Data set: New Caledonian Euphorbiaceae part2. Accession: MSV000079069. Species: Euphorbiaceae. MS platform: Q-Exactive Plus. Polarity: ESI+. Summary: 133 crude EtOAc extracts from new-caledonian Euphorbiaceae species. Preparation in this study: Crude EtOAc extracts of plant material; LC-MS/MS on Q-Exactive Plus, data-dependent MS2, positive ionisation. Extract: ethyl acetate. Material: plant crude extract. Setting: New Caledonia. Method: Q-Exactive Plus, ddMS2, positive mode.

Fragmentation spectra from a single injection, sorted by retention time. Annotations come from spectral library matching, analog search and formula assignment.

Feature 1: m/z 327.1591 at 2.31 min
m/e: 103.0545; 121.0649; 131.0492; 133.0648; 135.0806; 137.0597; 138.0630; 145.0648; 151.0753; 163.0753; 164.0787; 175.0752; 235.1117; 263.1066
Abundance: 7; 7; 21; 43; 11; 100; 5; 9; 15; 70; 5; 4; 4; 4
annotation: C8H7+; C8H9O+; C9H7O+; C9H9O+; C9H11O+; C8H9O2+; -; C10H9O+; C9H11O2+; C10H11O2+; -; C11H11O2+; C17H15O+ (loss of C3H8O3); C18H15O2+ (loss of C2H8O2)
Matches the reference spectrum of Secoisolariciresinol. Formula C20H26O6, ion [M+H-2H2O]+, structure COc1cc(CC(CO)C(CO)Cc2ccc(O)c(OC)c2)ccc1O. Belongs to Dibenzylbutane lignans.

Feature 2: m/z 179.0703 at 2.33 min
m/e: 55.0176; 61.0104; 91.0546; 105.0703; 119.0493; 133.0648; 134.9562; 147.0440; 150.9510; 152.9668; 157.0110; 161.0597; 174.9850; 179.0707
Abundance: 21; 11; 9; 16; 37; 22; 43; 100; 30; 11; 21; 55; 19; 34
annotation: C3H3O+; -; C7H7+ benzyl/tropylium; C8H9+ (loss of C2H2O3); C8H7O+ (loss of C2H4O2); C9H9O+ (loss of CH2O2); -; C9H7O2+ coumaroyl acylium; -; -; -; C10H9O2+ (loss of H2O); -; C10H11O3+ (precursor)
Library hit: Coniferyl aldehyde; C10H10O3; [M+H]+; COc1cc(C=CC=O)ccc1O. Class: Benzenoids / Phenols.

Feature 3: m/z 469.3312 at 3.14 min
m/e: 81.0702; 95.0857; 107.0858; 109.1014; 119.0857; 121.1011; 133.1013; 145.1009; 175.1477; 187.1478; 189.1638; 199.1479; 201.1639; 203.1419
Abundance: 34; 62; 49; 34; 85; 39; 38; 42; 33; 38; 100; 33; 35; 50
annotation: C6H9+; C7H11+; C8H11+; C8H13+; C9H11+; -; C10H13+; C11H13+; C13H19+; C14H19+; C14H21+; C15H19+; -; -
C30H44O4, [M+H]+: CC1(C(=O)O)CCC2(C)CCC3(C)C(=C2C1)CC(=O)C1C2(C)CCC(=O)C(C)(C)C2CCC13C or an isomer (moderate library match).

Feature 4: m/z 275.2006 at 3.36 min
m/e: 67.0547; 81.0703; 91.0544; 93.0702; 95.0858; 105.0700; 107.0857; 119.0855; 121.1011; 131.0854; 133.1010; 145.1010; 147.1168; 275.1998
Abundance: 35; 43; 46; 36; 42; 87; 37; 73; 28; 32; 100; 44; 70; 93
annotation: C5H7+; C6H9+; C7H7+; C7H9+; C7H11+; C8H9+; C8H11+; C9H11+; -; C10H11+; C10H13+; C11H13+; C11H15+; C18H27O2+ (precursor)
C18H28O3, seen as [M+H-H2O]+: FA 18:4;O. Compound class: fatty acid.

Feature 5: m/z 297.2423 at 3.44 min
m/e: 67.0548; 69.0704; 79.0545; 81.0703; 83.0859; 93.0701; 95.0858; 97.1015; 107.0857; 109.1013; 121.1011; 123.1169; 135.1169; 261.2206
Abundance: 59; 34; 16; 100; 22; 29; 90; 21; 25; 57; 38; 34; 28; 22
annotation: C5H7+; C5H9+; C6H7+; C6H9+; C6H11+; C7H9+; C7H11+; C7H13+; C8H11+; C8H13+; -; C9H15+; C10H15+; -
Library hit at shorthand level: FA 18:2;O | C18H32O3 | [M+H]+. The places of the oxygens and of any double bond are not determined. Compound class: fatty acid.

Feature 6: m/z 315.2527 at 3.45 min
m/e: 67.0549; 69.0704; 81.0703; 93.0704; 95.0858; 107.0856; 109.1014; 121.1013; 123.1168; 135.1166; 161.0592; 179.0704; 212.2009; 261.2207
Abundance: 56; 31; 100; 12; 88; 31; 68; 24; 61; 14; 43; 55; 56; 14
annotation: C5H7+; C5H9+; C6H9+; C7H9+; C7H11+; C8H11+; C8H13+; -; C9H15+; C10H15+; -; -; -; C18H29O+ (loss of 3 H2O)
Tentative: FA 18:1;O2 (C18H34O4, [M+H]+). Could also be 8-hydroxy-8-(3-octyloxiran-2-yl)octanoic acid. Belongs to fatty acid.

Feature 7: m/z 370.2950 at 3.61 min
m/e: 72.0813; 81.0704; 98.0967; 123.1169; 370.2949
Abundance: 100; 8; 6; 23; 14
annotation: C4H10N+; C6H9+; C6H12N+; C9H15+; C21H40NO4+ (precursor)
Putatively Methyl 1,2,2,6,6-pentamethyl-4-piperidinyl sebacate (C21H39NO4, [M+H]+): O(C)C(=O)CCCCCCCCC(=O)OC1CC(C)(C)N(C)C(C)(C)C1

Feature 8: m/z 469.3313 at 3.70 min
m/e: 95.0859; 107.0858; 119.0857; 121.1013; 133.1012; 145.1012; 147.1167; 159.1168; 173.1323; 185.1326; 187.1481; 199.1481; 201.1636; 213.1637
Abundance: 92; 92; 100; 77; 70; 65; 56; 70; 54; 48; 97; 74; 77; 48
annotation: C7H11+; C8H11+; C9H11+; -; C10H13+; C11H13+; C11H15+; C12H15+; C13H17+; -; C14H19+; C15H19+; -; -
Level 3: C30H44O4 | [M+H]+ | CC1(C(=O)O)CCC2(C)CCC3(C)C(=C2C1)CC(=O)C1C2(C)CCC(=O)C(C)(C)C2CCC13C or isomer
